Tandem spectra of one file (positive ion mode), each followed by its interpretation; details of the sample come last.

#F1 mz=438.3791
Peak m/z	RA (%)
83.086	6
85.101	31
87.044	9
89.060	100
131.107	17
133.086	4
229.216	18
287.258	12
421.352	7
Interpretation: Ion C23H52NO6+, likely [M+NH4]+ of C23H48O6; structure open. Class: Organooxygen compounds. Confidence 0.96. Observed at 663 s.
Peaks:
- m/z 421.352 C23H49O6+
- m/z 229.216 C14H29O2+
- m/z 131.107 C7H15O2+
- m/z 87.044 C4H7O2+
- m/z 85.101 C6H13+
- m/z 83.086 C6H11+

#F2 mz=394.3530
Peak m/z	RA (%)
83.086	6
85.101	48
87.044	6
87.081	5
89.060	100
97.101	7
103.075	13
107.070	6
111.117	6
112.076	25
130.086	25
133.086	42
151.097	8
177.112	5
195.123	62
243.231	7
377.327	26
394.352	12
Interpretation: Composition C21H48NO5+; not identified further. Class: Organooxygen compounds. Confidence 1.00. Observed at 680 s.
Peaks:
- m/z 394.352 C21H48NO5+ precursor
- m/z 377.327 C21H45O5+
- m/z 195.123 C8H19O5+
- m/z 151.097 C6H15O4+
- m/z 111.117 C8H15+
- m/z 107.070 C4H11O3+
- m/z 103.075 C5H11O2+
- m/z 97.101 C7H13+
- m/z 87.081 C5H11O+
- m/z 87.044 C4H7O2+
- m/z 85.101 C6H13+
- m/z 83.086 C6H11+

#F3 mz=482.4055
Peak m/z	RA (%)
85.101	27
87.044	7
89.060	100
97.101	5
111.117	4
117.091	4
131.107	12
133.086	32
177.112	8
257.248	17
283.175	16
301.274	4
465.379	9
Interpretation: Ion C25H56NO7+, likely [M+NH4]+ of C25H52O7; structure open. Class: Organooxygen compounds. Confidence 0.96. Observed at 668 s.
Peaks:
- m/z 465.379 C25H53O7+
- m/z 283.175 C12H27O7+
- m/z 257.248 C16H33O2+
- m/z 131.107 C7H15O2+
- m/z 117.091 C6H13O2+
- m/z 111.117 C8H15+
- m/z 97.101 C7H13+
- m/z 87.044 C4H7O2+
- m/z 85.101 C6H13+
Ranked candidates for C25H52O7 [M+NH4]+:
- CCCCCCCCCCCCCOCCOCCOCCOCCOCCOCCO (30%)
- CC(C)CCCCCCCCCCOCCOCCOCCOCCOCCOCCO (9%)
- something else (61%)

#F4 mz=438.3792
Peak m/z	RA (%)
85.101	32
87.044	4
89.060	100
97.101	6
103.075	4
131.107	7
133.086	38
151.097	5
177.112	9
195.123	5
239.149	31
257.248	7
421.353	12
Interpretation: Ion C23H52NO6+, likely [M+NH4]+ of C23H48O6; structure open. Class: Organooxygen compounds. Confidence 0.97. Observed at 675 s.
Peaks:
- m/z 421.353 C23H49O6+
- m/z 239.149 C10H23O6+
- m/z 195.123 C8H19O5+
- m/z 151.097 C6H15O4+
- m/z 131.107 C7H15O2+
- m/z 103.075 C5H11O2+
- m/z 97.101 C7H13+
- m/z 87.044 C4H7O2+
- m/z 85.101 C6H13+
Ranked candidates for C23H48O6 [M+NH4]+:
- 2-[2-[2-[2-(2-tridecoxyethoxy)ethoxy]ethoxy]ethoxy]ethanol, CCCCCCCCCCCCCOCCOCCOCCOCCOCCO (30%)
- something else (70%)

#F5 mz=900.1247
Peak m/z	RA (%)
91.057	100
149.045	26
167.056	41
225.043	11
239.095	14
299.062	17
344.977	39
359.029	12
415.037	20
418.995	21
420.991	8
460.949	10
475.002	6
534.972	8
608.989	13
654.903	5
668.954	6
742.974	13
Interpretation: Not annotated. Observed at 682 s.

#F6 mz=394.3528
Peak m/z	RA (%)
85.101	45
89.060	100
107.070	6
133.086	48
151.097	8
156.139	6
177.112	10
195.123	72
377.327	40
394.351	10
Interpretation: Ion C21H48NO5+, likely [M+NH4]+ of C21H44O5; structure open. Class: Organooxygen compounds. Confidence 0.93. Observed at 661 s.
Peaks:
- m/z 394.351 C21H48NO5+ precursor
- m/z 377.327 C21H45O5+
- m/z 195.123 C8H19O5+
- m/z 156.139 C9H18NO+
- m/z 151.097 C6H15O4+
- m/z 107.070 C4H11O3+
- m/z 85.101 C6H13+
Ranked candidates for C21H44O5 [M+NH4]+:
- 2-[2-[2-(2-tridecoxyethoxy)ethoxy]ethoxy]ethanol, CCCCCCCCCCCCCOCCOCCOCCOCCO (13%)
- 2-[2-[2-(2-tridecan-7-yloxyethoxy)ethoxy]ethoxy]ethanol, CCCCCCC(CCCCCC)OCCOCCOCCOCCO (6%)
- CCCCCCCCCCCC(C)OCCOCCOCCOCCO (in silico) (4%)
- something else (77%)

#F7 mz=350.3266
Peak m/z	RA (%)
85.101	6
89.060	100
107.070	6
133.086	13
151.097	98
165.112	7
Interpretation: Ion C19H44NO4+, likely [M+NH4]+ of C19H40O4; structure open. Class: Organooxygen compounds. Confidence 0.94. Observed at 668 s.
Peaks:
- m/z 165.112 C7H17O4+
- m/z 151.097 C6H15O4+
- m/z 107.070 C4H11O3+
- m/z 85.101 C6H13+
Ranked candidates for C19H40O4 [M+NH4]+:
- 2-[2-(2-tridecoxyethoxy)ethoxy]ethanol, CCCCCCCCCCCCCOCCOCCOCCO (50%)
- 2-[2-(2-tridecan-2-yloxyethoxy)ethoxy]ethanol, CCCCCCCCCCCC(C)OCCOCCOCCO (9%)
- something else (41%)

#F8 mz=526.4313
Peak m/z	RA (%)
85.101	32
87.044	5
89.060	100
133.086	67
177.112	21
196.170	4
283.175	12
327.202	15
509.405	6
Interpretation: Ion C27H60NO8+, likely [M+NH4]+ of C27H56O8; structure open. Class: Organooxygen compounds. Confidence 0.96. Observed at 670 s.
Peaks:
- m/z 509.405 C27H57O8+
- m/z 327.202 C14H31O8+
- m/z 283.175 C12H27O7+
- m/z 196.170 C12H22NO+
- m/z 87.044 C4H7O2+
- m/z 85.101 C6H13+
Ranked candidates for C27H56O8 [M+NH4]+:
- CCCCCCCCCCCCCOCCOCCOCCOCCOCCOCCOCCO (19%)
- CCCCCCCCCCCC(C)OCCOCCOCCOCCOCCOCCOCCO (in silico) (10%)
- something else (71%)

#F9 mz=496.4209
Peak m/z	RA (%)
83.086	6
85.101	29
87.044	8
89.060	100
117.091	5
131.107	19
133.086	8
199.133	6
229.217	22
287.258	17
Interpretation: Ion C26H58NO7+, likely [M+NH4]+ of C26H54O7; structure open. Class: Organooxygen compounds. Confidence 0.99. Observed at 673 s.
Peaks:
- m/z 229.217 C14H29O2+
- m/z 199.133 C11H19O3+
- m/z 131.107 C7H15O2+
- m/z 117.091 C6H13O2+
- m/z 87.044 C4H7O2+
- m/z 85.101 C6H13+
- m/z 83.086 C6H11+

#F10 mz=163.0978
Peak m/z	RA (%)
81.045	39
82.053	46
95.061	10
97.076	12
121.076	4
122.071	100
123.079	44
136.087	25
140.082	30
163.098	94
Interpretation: Composition C8H11N4+; not identified further. Confidence 1.00. Observed at 669 s.
Peaks:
- m/z 163.098 C8H11N4+ precursor
- m/z 136.087 C7H10N3+
- m/z 123.079 C6H9N3+•
- m/z 122.071 C6H8N3+
- m/z 121.076 C7H9N2+
- m/z 97.076 C5H9N2+
- m/z 95.061 C5H7N2+
- m/z 81.045 C4H5N2+

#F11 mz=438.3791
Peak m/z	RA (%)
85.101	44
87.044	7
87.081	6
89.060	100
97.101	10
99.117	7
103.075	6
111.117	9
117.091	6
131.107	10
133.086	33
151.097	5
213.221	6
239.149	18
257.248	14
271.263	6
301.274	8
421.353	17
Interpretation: Ion C23H52NO6+, likely [M+NH4]+ of C23H48O6; structure open. Class: Organooxygen compounds. Confidence 0.95. Observed at 669 s.
Peaks:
- m/z 421.353 C23H49O6+
- m/z 239.149 C10H23O6+
- m/z 213.221 C14H29O+
- m/z 151.097 C6H15O4+
- m/z 131.107 C7H15O2+
- m/z 117.091 C6H13O2+
- m/z 111.117 C8H15+
- m/z 103.075 C5H11O2+
- m/z 99.117 C7H15+
- m/z 97.101 C7H13+
- m/z 87.081 C5H11O+
- m/z 87.044 C4H7O2+
- m/z 85.101 C6H13+
Ranked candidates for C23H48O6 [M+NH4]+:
- 2-[2-[2-[2-(2-tridecoxyethoxy)ethoxy]ethoxy]ethoxy]ethanol, CCCCCCCCCCCCCOCCOCCOCCOCCOCCO (30%)
- something else (70%)

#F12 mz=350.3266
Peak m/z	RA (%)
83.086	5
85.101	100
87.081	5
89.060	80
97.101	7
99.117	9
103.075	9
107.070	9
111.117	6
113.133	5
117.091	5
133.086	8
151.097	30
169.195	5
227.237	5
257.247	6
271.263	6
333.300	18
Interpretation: Ion C19H44NO4+, likely [M+NH4]+ of C19H40O4; structure open. Class: Organooxygen compounds. Confidence 0.96. Observed at 674 s.
Peaks:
- m/z 333.300 C19H41O4+
- m/z 271.263 C17H35O2+
- m/z 257.247 C16H33O2+
- m/z 169.195 C12H25+
- m/z 151.097 C6H15O4+
- m/z 117.091 C6H13O2+
- m/z 113.133 C8H17+
- m/z 111.117 C8H15+
- m/z 107.070 C4H11O3+
- m/z 103.075 C5H11O2+
- m/z 99.117 C7H15+
- m/z 97.101 C7H13+
- m/z 87.081 C5H11O+
- m/z 85.101 C6H13+
- m/z 83.086 C6H11+
Ranked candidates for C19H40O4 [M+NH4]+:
- 2-[2-(2-tridecoxyethoxy)ethoxy]ethanol, CCCCCCCCCCCCCOCCOCCOCCO (46%)
- 2-[2-[2-(11-methyldodecoxy)ethoxy]ethoxy]ethanol, CC(C)CCCCCCCCCCOCCOCCOCCO (5%)
- CCCCCCCCCCCCOCCCOCCOCCO (in silico) (3%)
- something else (46%)

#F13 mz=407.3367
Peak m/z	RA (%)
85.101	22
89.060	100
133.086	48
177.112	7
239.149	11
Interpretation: [M+H]+ of C22H46O6. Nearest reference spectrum Laureth-5, CCCCCCCCCCCCOCCOCCOCCOCCOCCO; the fit is partial, so an isomer is as likely. The spectrum does not place double bonds or branches. Belongs to Organic oxygen compounds > Organooxygen compounds. Observed at 659 s.
Peaks:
- m/z 239.149 C10H23O6+
- m/z 85.101 C6H13+

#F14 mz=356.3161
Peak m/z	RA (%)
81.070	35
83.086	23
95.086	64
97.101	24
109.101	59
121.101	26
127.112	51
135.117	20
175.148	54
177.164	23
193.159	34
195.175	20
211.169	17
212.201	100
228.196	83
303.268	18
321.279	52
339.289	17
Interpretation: Composition C21H42NO3+; not identified further. Confidence 0.94. Observed at 665 s.
Peaks:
- m/z 339.289 C21H39O3+
- m/z 321.279 C21H37O2+
- m/z 303.268 C21H35O+
- m/z 228.196 C13H26NO2+
- m/z 212.201 C13H26NO+
- m/z 211.169 C13H23O2+
- m/z 195.175 C13H23O+
- m/z 193.159 C13H21O+
- m/z 177.164 C13H21+
- m/z 175.148 C13H19+
- m/z 135.117 C10H15+
- m/z 127.112 C8H15O+
- m/z 121.101 C9H13+
- m/z 109.101 C8H13+
- m/z 97.101 C7H13+
- m/z 95.086 C7H11+
- m/z 83.086 C6H11+
- m/z 81.070 C6H9+

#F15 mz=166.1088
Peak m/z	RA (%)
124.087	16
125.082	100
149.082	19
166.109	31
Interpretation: Composition C7H12N5+; not identified further. Confidence 1.00. Observed at 678 s.
Peaks:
- m/z 166.109 C7H12N5+ precursor
- m/z 149.082 C7H9N4+
- m/z 125.082 C5H9N4+
- m/z 124.087 C6H10N3+

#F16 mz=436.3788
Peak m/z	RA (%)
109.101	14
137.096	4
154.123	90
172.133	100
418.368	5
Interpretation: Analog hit: FA 18:1 amide of gamma-aminobutyric acid | [M+H]+ | delta +68.0626 | +C5H8. (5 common, 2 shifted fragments) That gives C27H49NO3 ([M+H]+). Treat the relationship as a lead only. Observed at 673 s.
Peaks:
- m/z 172.133 C9H18NO2+
- m/z 154.123 C9H16NO+
- m/z 109.101 C8H13+

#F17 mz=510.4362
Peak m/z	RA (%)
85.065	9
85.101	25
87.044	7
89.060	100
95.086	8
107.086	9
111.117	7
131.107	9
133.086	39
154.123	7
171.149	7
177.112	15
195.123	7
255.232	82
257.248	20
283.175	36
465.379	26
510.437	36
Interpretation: Ion C27H60NO7+, likely [M+NH4]+ of C27H56O7; structure open. Class: Organooxygen compounds. Confidence 0.95. Observed at 668 s.
Peaks:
- m/z 510.437 C27H60NO7+ precursor
- m/z 465.379 C25H53O7+
- m/z 283.175 C12H27O7+
- m/z 257.248 C16H33O2+
- m/z 255.232 C16H31O2+
- m/z 195.123 C8H19O5+
- m/z 154.123 C9H16NO+
- m/z 131.107 C7H15O2+
- m/z 111.117 C8H15+
- m/z 107.086 C8H11+
- m/z 95.086 C7H11+
- m/z 87.044 C4H7O2+
- m/z 85.101 C6H13+
- m/z 85.065 C5H9O+
Ranked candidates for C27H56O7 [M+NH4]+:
- CCCCCCCCCCCCCCCOCCOCCOCCOCCOCCOCCO (46%)
- something else (54%)

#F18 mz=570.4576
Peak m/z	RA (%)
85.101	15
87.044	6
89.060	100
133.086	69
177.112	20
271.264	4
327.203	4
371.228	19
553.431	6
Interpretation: Level 3: related to the [M+NH4]+ ion of Polidocanol, CCCCCCCCCCCCOCCOCCOCCOCCOCCOCCOCCOCCOCCO, with -CH2O (-30.0106 Da). (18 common, 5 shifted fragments) Likely C29H60O9, observed as [M+NH4]+. The scaffold is a hypothesis. Observed at 670 s.
Peaks:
- m/z 553.431 C29H61O9+
- m/z 371.228 C16H35O9+
- m/z 271.264 C17H35O2+
- m/z 177.112 C8H17O4+
- m/z 133.086 C6H13O3+
- m/z 89.060 C4H9O2+
- m/z 87.044 C4H7O2+
- m/z 85.101 C6H13+

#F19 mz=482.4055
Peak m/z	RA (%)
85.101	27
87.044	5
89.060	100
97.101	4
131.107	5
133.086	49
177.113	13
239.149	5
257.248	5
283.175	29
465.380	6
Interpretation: Ion C25H56NO7+, likely [M+NH4]+ of C25H52O7; structure open. Class: Organooxygen compounds. Confidence 0.96. Observed at 674 s.
Peaks:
- m/z 283.175 C12H27O7+
- m/z 257.248 C16H33O2+
- m/z 239.149 C10H23O6+
- m/z 131.107 C7H15O2+
- m/z 97.101 C7H13+
- m/z 87.044 C4H7O2+
- m/z 85.101 C6H13+
Ranked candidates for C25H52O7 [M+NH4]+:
- CCCCCCCCCCCCCOCCOCCOCCOCCOCCOCCO (30%)
- CC(C)CCCCCCCCCCOCCOCCOCCOCCOCCOCCO (9%)
- something else (61%)

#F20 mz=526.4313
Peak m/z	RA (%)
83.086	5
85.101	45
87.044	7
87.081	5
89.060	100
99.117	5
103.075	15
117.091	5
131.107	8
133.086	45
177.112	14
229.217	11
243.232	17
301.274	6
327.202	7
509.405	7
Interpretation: Ion C27H60NO8+, likely [M+NH4]+ of C27H56O8; structure open. Class: Organooxygen compounds. Confidence 0.97. Observed at 664 s.
Peaks:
- m/z 509.405 C27H57O8+
- m/z 327.202 C14H31O8+
- m/z 243.232 C15H31O2+
- m/z 229.217 C14H29O2+
- m/z 131.107 C7H15O2+
- m/z 117.091 C6H13O2+
- m/z 103.075 C5H11O2+
- m/z 99.117 C7H15+
- m/z 87.081 C5H11O+
- m/z 87.044 C4H7O2+
- m/z 85.101 C6H13+
- m/z 83.086 C6H11+
Ranked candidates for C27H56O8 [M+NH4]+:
- CCCCCCCCCCOCCOCCOCCOCCOCCOCCOCCOC(C)C (12%)
- something else (88%)

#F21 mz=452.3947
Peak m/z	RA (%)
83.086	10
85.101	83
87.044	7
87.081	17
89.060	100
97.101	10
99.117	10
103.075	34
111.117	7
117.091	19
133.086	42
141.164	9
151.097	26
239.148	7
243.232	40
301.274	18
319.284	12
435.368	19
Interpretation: Ion C24H54NO6+, likely [M+NH4]+ of C24H50O6; structure open. Class: Organooxygen compounds. Confidence 0.97. Observed at 677 s.
Peaks:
- m/z 435.368 C24H51O6+
- m/z 319.284 C18H39O4+
- m/z 243.232 C15H31O2+
- m/z 239.148 C10H23O6+
- m/z 151.097 C6H15O4+
- m/z 141.164 C10H21+
- m/z 117.091 C6H13O2+
- m/z 111.117 C8H15+
- m/z 103.075 C5H11O2+
- m/z 99.117 C7H15+
- m/z 97.101 C7H13+
- m/z 87.081 C5H11O+
- m/z 87.044 C4H7O2+
- m/z 85.101 C6H13+
- m/z 83.086 C6H11+
Ranked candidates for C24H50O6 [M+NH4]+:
- CCCCCCCCCCCCOCC(C)OCC(C)OCCOCCOCCO (8%)
- CCCCCCCCCCCCCCOCCOCCOCCOCCOCCO (7%)
- something else (85%)

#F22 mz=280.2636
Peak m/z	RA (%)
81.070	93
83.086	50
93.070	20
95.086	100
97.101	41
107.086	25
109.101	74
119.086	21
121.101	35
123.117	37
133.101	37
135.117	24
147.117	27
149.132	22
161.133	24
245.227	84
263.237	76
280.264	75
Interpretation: Composition C18H34NO+; not identified further. Class: Fatty Acyls. Confidence 0.99. Observed at 666 s.
Peaks:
- m/z 280.264 C18H34NO+ precursor
- m/z 263.237 C18H31O+
- m/z 245.227 C18H29+
- m/z 149.132 C11H17+
- m/z 147.117 C11H15+
- m/z 135.117 C10H15+
- m/z 133.101 C10H13+
- m/z 123.117 C9H15+
- m/z 121.101 C9H13+
- m/z 119.086 C9H11+
- m/z 109.101 C8H13+
- m/z 107.086 C8H11+
- m/z 97.101 C7H13+
- m/z 95.086 C7H11+
- m/z 93.070 C7H9+
- m/z 83.086 C6H11+
- m/z 81.070 C6H9+

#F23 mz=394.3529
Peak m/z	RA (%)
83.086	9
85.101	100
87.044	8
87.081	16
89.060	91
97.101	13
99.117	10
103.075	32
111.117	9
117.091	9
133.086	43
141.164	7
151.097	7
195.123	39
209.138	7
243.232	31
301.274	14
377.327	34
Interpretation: Ion C21H48NO5+, likely [M+NH4]+ of C21H44O5; structure open. Class: Organooxygen compounds. Confidence 0.98. Observed at 668 s.
Peaks:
- m/z 377.327 C21H45O5+
- m/z 301.274 C18H37O3+
- m/z 209.138 C9H21O5+
- m/z 195.123 C8H19O5+
- m/z 151.097 C6H15O4+
- m/z 141.164 C10H21+
- m/z 117.091 C6H13O2+
- m/z 111.117 C8H15+
- m/z 103.075 C5H11O2+
- m/z 99.117 C7H15+
- m/z 97.101 C7H13+
- m/z 87.081 C5H11O+
- m/z 87.044 C4H7O2+
- m/z 85.101 C6H13+
- m/z 83.086 C6H11+
Ranked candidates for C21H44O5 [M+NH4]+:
- 2-[2-[2-(2-tridecoxyethoxy)ethoxy]ethoxy]ethanol, CCCCCCCCCCCCCOCCOCCOCCOCCO (27%)
- CCCCCCCCCCCCOCCCOCCOCCOCCO (in silico) (4%)
- something else (69%)

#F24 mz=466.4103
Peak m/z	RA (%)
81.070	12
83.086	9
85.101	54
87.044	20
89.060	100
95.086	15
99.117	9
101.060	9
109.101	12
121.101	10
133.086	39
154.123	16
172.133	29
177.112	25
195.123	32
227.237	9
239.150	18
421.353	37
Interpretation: Composition C25H56NO6+; not identified further. Class: Organooxygen compounds. Confidence 0.99. Observed at 671 s.
Peaks:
- m/z 421.353 C23H49O6+
- m/z 227.237 C15H31O+
- m/z 195.123 C8H19O5+
- m/z 172.133 C9H18NO2+
- m/z 154.123 C9H16NO+
- m/z 121.101 C9H13+
- m/z 109.101 C8H13+
- m/z 101.060 C5H9O2+
- m/z 99.117 C7H15+
- m/z 95.086 C7H11+
- m/z 87.044 C4H7O2+
- m/z 85.101 C6H13+
- m/z 83.086 C6H11+
- m/z 81.070 C6H9+

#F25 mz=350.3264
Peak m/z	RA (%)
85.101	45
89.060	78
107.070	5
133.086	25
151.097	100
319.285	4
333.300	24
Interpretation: Ion C19H44NO4+, likely [M+NH4]+ of C19H40O4; structure open. Class: Organooxygen compounds. Confidence 0.94. Observed at 659 s.
Peaks:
- m/z 333.300 C19H41O4+
- m/z 319.285 C18H39O4+
- m/z 151.097 C6H15O4+
- m/z 107.070 C4H11O3+
- m/z 85.101 C6H13+
Ranked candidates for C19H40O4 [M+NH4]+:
- 2-[2-(2-tridecoxyethoxy)ethoxy]ethanol, CCCCCCCCCCCCCOCCOCCOCCO (46%)
- 2-[2-[2-(11-methyldodecoxy)ethoxy]ethoxy]ethanol, CC(C)CCCCCCCCCCOCCOCCOCCO (5%)
- CCCCCCCCCCCCOCCCOCCOCCO (in silico) (3%)
- something else (46%)

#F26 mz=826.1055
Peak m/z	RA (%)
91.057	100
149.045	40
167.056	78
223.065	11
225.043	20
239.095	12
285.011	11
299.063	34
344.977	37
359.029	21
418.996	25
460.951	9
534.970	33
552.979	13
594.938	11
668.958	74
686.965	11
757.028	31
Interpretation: Unknown. Observed at 671 s.

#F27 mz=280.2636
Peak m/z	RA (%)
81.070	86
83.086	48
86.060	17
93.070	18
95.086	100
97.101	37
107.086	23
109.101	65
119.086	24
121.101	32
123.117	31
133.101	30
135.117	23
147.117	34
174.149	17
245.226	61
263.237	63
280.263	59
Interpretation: Composition C18H34NO+; not identified further. Class: Fatty Acyls. Confidence 0.99. Observed at 678 s.
Peaks:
- m/z 280.263 C18H34NO+ precursor
- m/z 263.237 C18H31O+
- m/z 245.226 C18H29+
- m/z 147.117 C11H15+
- m/z 135.117 C10H15+
- m/z 133.101 C10H13+
- m/z 123.117 C9H15+
- m/z 121.101 C9H13+
- m/z 119.086 C9H11+
- m/z 109.101 C8H13+
- m/z 107.086 C8H11+
- m/z 97.101 C7H13+
- m/z 95.086 C7H11+
- m/z 93.070 C7H9+
- m/z 86.060 C4H8NO+
- m/z 83.086 C6H11+
- m/z 81.070 C6H9+

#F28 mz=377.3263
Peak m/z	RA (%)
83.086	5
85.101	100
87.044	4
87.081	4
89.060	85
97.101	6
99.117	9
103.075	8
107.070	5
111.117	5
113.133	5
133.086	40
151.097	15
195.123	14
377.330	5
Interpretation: Composition C21H45O5+; not identified further. Class: Organooxygen compounds. Confidence 1.00. Observed at 672 s.
Peaks:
- m/z 377.330 C21H45O5+ precursor
- m/z 195.123 C8H19O5+
- m/z 151.097 C6H15O4+
- m/z 113.133 C8H17+
- m/z 111.117 C8H15+
- m/z 107.070 C4H11O3+
- m/z 103.075 C5H11O2+
- m/z 99.117 C7H15+
- m/z 97.101 C7H13+
- m/z 87.081 C5H11O+
- m/z 87.044 C4H7O2+
- m/z 85.101 C6H13+
- m/z 83.086 C6H11+

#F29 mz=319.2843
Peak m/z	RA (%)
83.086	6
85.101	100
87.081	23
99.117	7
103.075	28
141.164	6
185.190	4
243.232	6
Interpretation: Composition C18H39O4+; not identified further. Class: Organooxygen compounds. Confidence 1.00. Observed at 657 s.
Peaks:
- m/z 243.232 C15H31O2+
- m/z 185.190 C12H25O+
- m/z 141.164 C10H21+
- m/z 103.075 C5H11O2+
- m/z 99.117 C7H15+
- m/z 87.081 C5H11O+
- m/z 85.101 C6H13+
- m/z 83.086 C6H11+

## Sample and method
Source given for the study: environmental samples
Instrument: Q Exactive
Preparation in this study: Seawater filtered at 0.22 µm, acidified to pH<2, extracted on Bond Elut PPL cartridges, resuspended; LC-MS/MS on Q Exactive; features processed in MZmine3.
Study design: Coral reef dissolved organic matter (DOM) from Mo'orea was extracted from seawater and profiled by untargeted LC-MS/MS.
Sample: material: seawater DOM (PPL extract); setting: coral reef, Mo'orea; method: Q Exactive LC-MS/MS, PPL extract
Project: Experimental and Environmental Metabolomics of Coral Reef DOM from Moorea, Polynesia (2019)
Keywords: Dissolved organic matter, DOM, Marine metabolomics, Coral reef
